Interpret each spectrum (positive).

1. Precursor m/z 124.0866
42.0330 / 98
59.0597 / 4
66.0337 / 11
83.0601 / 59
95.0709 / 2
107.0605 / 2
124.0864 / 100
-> The ion is C6H10N3+. Confidence 0.98. Observed at 13.3 min.

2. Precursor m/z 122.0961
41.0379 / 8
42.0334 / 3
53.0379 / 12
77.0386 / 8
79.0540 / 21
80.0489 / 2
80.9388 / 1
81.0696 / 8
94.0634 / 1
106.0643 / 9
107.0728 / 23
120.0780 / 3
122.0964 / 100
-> The ion is C8H12N+. Likely class: Pyridines and derivatives. Confidence 1.00. Observed at 13.4 min.

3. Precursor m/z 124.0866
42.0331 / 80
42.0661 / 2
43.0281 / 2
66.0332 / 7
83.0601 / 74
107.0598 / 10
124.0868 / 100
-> Peaks explained: 107.0598 C6H7N2+, 83.0601 C4H7N2+, 66.0332 C4H4N+, 42.0331 C2H4N+. The ion is C6H10N3+. Confidence 1.00. Observed at 13.3 min.

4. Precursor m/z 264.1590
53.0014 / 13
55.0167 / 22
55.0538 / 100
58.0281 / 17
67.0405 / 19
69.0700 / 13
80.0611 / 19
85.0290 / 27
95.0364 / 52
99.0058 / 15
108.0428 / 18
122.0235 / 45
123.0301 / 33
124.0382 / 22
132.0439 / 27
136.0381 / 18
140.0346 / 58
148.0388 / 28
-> Assigned ions: 148.0388 C8H6NO2+, 140.0346 C6H6NO3+, 122.0235 C6H4NO2+, 55.0538 C4H7+. Likely formula C15H21NO3 ([M+H]+, ion C15H22NO3+). Confidence 0.92. Observed at 13.3 min.
Possible structures for C15H21NO3 [M+H]+ (probability): Pyridoxatin, C=CC1CC(C)CC(C)C1c1c(O)ccn(O)c1=O: 0.48; C=C(C)C1CCC(C)CC1c1c(O)ccn(O)c1=O: 0.06; CC1CCC2C(C1)c1c(ccn(O)c1=O)OC2(C)C: 0.06; none of these: 0.40

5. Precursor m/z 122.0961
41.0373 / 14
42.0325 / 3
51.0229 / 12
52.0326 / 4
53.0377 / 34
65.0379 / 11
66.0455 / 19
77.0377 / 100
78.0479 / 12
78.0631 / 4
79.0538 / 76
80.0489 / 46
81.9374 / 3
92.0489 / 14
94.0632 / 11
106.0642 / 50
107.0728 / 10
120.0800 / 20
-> Likely formula C8H11N ([M+H]+, ion C8H12N+). Likely class: Pyridines and derivatives. Confidence 0.99. Observed at 13.3 min.
Possible structures for C8H11N [M+H]+ (probability): 2,4,6-Trimethylpyridine, Cc1cc(C)nc(C)c1: 0.28; 2,3,6-trimethylpyridine, Cc1ccc(C)c(C)n1: 0.06; 2,3,5-Trimethylpyridine, Cc1cnc(C)c(C)c1: 0.04; none of these: 0.62

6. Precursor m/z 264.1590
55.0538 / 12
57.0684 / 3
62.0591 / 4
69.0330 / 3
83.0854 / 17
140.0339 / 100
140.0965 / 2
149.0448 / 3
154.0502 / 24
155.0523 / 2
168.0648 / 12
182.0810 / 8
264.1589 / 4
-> Fragments: 182.0810 C9H12NO3+, 168.0648 C8H10NO3+, 154.0502 C7H8NO3+, 140.0339 C6H6NO3+, 83.0854 C6H11+, 55.0538 C4H7+. The ion is C15H22NO3+. Confidence 0.98. Observed at 13.3 min.

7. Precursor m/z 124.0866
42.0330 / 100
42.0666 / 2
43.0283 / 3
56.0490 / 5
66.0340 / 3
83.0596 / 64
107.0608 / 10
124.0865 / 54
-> Assigned ions: 83.0596 C4H7N2+, 42.0330 C2H4N+. The ion is C6H10N3+. Confidence 1.00. Observed at 13.2 min.

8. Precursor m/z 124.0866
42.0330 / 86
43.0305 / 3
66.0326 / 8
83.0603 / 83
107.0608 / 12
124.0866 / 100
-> The ion is C6H10N3+. Confidence 1.00. Observed at 13.2 min.

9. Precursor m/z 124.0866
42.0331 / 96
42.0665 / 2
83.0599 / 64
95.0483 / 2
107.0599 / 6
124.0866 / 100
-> The ion is C6H10N3+. Confidence 1.00. Observed at 13.3 min.

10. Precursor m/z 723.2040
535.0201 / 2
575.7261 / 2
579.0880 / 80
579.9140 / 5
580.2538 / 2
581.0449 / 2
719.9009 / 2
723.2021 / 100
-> Not annotated. Observed at 13.3 min.

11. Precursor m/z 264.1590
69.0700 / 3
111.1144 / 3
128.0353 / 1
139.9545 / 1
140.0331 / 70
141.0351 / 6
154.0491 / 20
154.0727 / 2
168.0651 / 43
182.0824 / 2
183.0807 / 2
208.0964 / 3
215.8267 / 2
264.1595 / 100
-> Likely formula C15H21NO3 ([M+H]+, ion C15H22NO3+). Confidence 0.95. Observed at 13.3 min.
Possible structures for C15H21NO3 [M+H]+ (probability): Pyridoxatin, C=CC1CC(C)CC(C)C1c1c(O)ccn(O)c1=O: 0.38; CC1CCC2C(C1)c1c(ccn(O)c1=O)OC2(C)C: 0.11; C=C(C)C1CCC(C)CC1c1c(O)ccn(O)c1=O: 0.07; CC1CC(C)C2c3c(ccn(O)c3=O)OC(C)C2C1 (in silico): 0.05; none of these: 0.39

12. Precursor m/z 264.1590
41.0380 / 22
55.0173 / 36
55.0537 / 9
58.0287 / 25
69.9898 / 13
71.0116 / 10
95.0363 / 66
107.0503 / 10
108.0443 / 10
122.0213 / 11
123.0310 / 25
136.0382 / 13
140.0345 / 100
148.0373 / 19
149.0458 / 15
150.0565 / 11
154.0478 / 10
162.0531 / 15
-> Likely formula C15H21NO3 ([M+H]+, ion C15H22NO3+). Confidence 0.91. Observed at 13.1 min.
Possible structures for C15H21NO3 [M+H]+ (probability): Pyridoxatin, C=CC1CC(C)CC(C)C1c1c(O)ccn(O)c1=O: 0.48; C=C(C)C1CCC(C)CC1c1c(O)ccn(O)c1=O: 0.06; CC1CCC2C(C1)c1c(ccn(O)c1=O)OC2(C)C: 0.06; none of these: 0.40

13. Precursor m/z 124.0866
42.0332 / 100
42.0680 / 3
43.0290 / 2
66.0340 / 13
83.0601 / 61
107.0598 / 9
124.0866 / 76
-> Fragment formulas: 83.0601 C4H7N2+, 42.0332 C2H4N+. The ion is C6H10N3+. Confidence 1.00. Observed at 13.2 min.

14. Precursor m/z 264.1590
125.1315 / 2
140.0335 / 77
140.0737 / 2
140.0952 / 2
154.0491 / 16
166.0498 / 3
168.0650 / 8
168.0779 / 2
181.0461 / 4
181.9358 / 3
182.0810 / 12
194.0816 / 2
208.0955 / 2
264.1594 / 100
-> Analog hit: 2-hydroxy-6,6a,8,10-tetramethyl-6,7,8,9,10,10a-hexahydroisochromeno[4,3-c]pyridin-1-one | CC1CC(C)C2c3c(ccn(O)c3=O)OC(C)C2(C)C1 | [M+H]+ | delta -14.0157 | -CH2. (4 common, 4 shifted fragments) Likely C15H21NO3, observed as [M+H]+. The formula is firmer than the structure. Observed at 13.3 min.

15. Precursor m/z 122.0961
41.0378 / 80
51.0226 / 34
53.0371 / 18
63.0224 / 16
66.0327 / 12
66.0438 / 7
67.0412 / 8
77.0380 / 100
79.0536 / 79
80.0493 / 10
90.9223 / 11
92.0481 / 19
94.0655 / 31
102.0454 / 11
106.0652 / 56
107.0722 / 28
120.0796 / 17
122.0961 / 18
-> Likely formula C8H11N ([M+H]+, ion C8H12N+). Likely class: Pyridines and derivatives. Confidence 0.97. Observed at 13.3 min.
Possible structures for C8H11N [M+H]+ (probability): 2,4,6-Trimethylpyridine, Cc1cc(C)nc(C)c1: 0.28; 2,3,6-trimethylpyridine, Cc1ccc(C)c(C)n1: 0.06; 2,3,5-Trimethylpyridine, Cc1cnc(C)c(C)c1: 0.04; none of these: 0.62

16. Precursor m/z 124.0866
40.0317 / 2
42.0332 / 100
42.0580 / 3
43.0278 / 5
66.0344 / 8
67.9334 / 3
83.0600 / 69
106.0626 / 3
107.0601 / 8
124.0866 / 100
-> The ion is C6H10N3+. Confidence 1.00. Observed at 13.3 min.

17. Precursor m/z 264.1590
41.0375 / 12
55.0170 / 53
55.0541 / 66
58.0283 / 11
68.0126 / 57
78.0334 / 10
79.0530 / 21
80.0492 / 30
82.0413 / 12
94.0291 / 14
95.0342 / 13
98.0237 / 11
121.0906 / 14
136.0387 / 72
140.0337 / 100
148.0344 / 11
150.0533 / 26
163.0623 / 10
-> Likely formula C15H21NO3 ([M+H]+, ion C15H22NO3+). Confidence 0.92. Observed at 13.3 min.
Possible structures for C15H21NO3 [M+H]+ (probability): Pyridoxatin, C=CC1CC(C)CC(C)C1c1c(O)ccn(O)c1=O: 0.48; C=C(C)C1CCC(C)CC1c1c(O)ccn(O)c1=O: 0.06; CC1CCC2C(C1)c1c(ccn(O)c1=O)OC2(C)C: 0.06; none of these: 0.40

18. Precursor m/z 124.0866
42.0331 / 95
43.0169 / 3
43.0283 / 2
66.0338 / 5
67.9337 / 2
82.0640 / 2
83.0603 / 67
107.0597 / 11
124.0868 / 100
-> Assigned ions: 107.0597 C6H7N2+, 83.0603 C4H7N2+, 42.0331 C2H4N+. The ion is C6H10N3+. Confidence 1.00. Observed at 13.4 min.

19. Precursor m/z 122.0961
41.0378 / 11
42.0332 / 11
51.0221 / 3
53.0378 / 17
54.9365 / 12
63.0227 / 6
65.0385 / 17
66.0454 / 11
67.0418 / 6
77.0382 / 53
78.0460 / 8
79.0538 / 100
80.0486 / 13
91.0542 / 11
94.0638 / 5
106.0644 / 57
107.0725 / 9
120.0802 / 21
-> Likely formula C8H11N ([M+H]+, ion C8H12N+). Likely class: Pyridines and derivatives. Confidence 0.99. Observed at 13.4 min.
Possible structures for C8H11N [M+H]+ (probability): 2,4,6-Trimethylpyridine, Cc1cc(C)nc(C)c1: 0.28; 2,3,6-trimethylpyridine, Cc1ccc(C)c(C)n1: 0.06; 2,3,5-Trimethylpyridine, Cc1cnc(C)c(C)c1: 0.04; none of these: 0.62

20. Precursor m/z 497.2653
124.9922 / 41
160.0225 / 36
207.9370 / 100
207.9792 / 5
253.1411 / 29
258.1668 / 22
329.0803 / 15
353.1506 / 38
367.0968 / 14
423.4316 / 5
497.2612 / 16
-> No confident match or formula. Observed at 13.1 min.

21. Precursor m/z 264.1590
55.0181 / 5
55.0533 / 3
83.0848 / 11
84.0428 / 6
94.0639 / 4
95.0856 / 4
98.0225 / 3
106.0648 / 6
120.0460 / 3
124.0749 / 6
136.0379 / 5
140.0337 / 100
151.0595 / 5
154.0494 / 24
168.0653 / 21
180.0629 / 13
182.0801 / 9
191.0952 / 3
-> Likely formula C15H21NO3 ([M+H]+, ion C15H22NO3+). Confidence 0.95. Observed at 13.3 min.
Possible structures for C15H21NO3 [M+H]+ (probability): Pyridoxatin, C=CC1CC(C)CC(C)C1c1c(O)ccn(O)c1=O: 0.38; CC1CCC2C(C1)c1c(ccn(O)c1=O)OC2(C)C: 0.11; C=C(C)C1CCC(C)CC1c1c(O)ccn(O)c1=O: 0.07; CC1CC(C)C2c3c(ccn(O)c3=O)OC(C)C2C1 (in silico): 0.05; none of these: 0.39

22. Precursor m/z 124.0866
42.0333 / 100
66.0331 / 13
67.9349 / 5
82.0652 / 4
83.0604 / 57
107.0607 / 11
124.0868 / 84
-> The ion is C6H10N3+. Confidence 1.00. Observed at 13.2 min.

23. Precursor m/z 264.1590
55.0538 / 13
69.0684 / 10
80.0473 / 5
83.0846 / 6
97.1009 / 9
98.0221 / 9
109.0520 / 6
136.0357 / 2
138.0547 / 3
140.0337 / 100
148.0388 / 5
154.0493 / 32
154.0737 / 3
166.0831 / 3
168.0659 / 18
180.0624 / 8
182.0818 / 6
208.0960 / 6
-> Fragment formulas: 168.0659 C8H10NO3+, 154.0493 C7H8NO3+, 140.0337 C6H6NO3+. Level 3: related to the [M+H]+ ion of 2-hydroxy-6,6a,8,10-tetramethyl-6,7,8,9,10,10a-hexahydroisochromeno[4,3-c]pyridin-1-one, CC1CC(C)C2c3c(ccn(O)c3=O)OC(C)C2(C)C1, with -CH2 (-14.0157 Da). 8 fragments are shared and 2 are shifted. That gives C15H21NO3 ([M+H]+). The formula is firmer than the structure. Observed at 13.1 min.

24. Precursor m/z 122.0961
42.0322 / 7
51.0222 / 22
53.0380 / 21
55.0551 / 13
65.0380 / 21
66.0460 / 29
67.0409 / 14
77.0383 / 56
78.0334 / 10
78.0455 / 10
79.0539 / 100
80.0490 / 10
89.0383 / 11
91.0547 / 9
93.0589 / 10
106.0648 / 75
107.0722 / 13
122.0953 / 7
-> Likely formula C8H11N ([M+H]+, ion C8H12N+). Likely class: Pyridines and derivatives. Confidence 0.98. Observed at 13.4 min.
Possible structures for C8H11N [M+H]+ (probability): 2,4,6-Trimethylpyridine, Cc1cc(C)nc(C)c1: 0.28; 2,3,6-trimethylpyridine, Cc1ccc(C)c(C)n1: 0.06; 2,3,5-Trimethylpyridine, Cc1cnc(C)c(C)c1: 0.04; none of these: 0.62

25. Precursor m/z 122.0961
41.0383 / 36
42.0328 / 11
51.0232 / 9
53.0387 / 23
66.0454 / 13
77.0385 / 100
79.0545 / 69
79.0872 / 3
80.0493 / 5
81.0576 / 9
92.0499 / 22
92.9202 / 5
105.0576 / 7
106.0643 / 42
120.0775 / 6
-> Fragment formulas: 106.0643 C7H8N+, 79.0545 C6H7+, 77.0385 C6H5+, 41.0383 C3H5+. Likely formula C8H11N ([M+H]+, ion C8H12N+). Likely class: Pyridines and derivatives. Confidence 0.98. Observed at 13.2 min.
Possible structures for C8H11N [M+H]+ (probability): 2,4,6-Trimethylpyridine, Cc1cc(C)nc(C)c1: 0.28; 2,3,6-trimethylpyridine, Cc1ccc(C)c(C)n1: 0.06; 2,3,5-Trimethylpyridine, Cc1cnc(C)c(C)c1: 0.04; none of these: 0.62

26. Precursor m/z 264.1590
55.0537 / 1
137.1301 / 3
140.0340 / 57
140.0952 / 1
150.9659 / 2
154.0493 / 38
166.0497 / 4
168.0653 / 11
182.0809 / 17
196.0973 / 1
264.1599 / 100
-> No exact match. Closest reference: 2-hydroxy-6,6a,8,10-tetramethyl-6,7,8,9,10,10a-hexahydroisochromeno[4,3-c]pyridin-1-one, CC1CC(C)C2c3c(ccn(O)c3=O)OC(C)C2(C)C1 ([M+H]+ 278.1751), shifted by -14.0157 (-CH2). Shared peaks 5, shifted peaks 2. Ion C15H22NO3+, neutral C15H21NO3. Probably one CH2 fewer (demethylated form or lower homolog); the site is not known. The scaffold is a hypothesis. Observed at 13.1 min.

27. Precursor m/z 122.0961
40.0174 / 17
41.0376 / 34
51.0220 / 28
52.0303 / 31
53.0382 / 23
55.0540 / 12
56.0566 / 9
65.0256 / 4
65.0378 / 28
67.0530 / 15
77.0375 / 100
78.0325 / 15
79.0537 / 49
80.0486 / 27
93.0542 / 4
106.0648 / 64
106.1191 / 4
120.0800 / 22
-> Likely formula C8H11N ([M+H]+, ion C8H12N+). Likely class: Pyridines and derivatives. Confidence 0.96. Observed at 13.3 min.
Possible structures for C8H11N [M+H]+ (probability): 2,4,6-Trimethylpyridine, Cc1cc(C)nc(C)c1: 0.28; 2,3,6-trimethylpyridine, Cc1ccc(C)c(C)n1: 0.06; 2,3,5-Trimethylpyridine, Cc1cnc(C)c(C)c1: 0.04; none of these: 0.62

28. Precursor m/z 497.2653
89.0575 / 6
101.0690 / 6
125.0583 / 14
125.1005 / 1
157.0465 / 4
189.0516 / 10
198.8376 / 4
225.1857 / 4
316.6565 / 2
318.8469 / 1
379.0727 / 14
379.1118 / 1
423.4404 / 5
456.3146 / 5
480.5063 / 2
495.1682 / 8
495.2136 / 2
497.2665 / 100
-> Unknown. Observed at 13.1 min.

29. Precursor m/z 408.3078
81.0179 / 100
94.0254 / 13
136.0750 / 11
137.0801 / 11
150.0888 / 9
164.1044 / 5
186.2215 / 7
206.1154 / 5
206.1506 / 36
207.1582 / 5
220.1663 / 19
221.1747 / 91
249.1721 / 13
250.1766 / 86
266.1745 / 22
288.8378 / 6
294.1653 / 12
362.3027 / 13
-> No annotation. Observed at 13.4 min.

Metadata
Organism or sample type: Aspergillus section Flavi
Acquired on: Agilent Quadrupole Time-of-Flight LC/MS
Preparation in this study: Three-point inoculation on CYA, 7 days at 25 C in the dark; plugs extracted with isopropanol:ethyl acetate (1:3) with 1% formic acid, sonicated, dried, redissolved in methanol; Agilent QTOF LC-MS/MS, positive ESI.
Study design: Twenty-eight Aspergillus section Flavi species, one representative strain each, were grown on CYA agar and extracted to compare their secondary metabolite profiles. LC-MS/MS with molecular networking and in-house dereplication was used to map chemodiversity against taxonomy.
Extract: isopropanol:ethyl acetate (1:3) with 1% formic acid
Time: 7 days
Medium: Czapek yeast agar (CYA)
Material: agar culture plugs
Project: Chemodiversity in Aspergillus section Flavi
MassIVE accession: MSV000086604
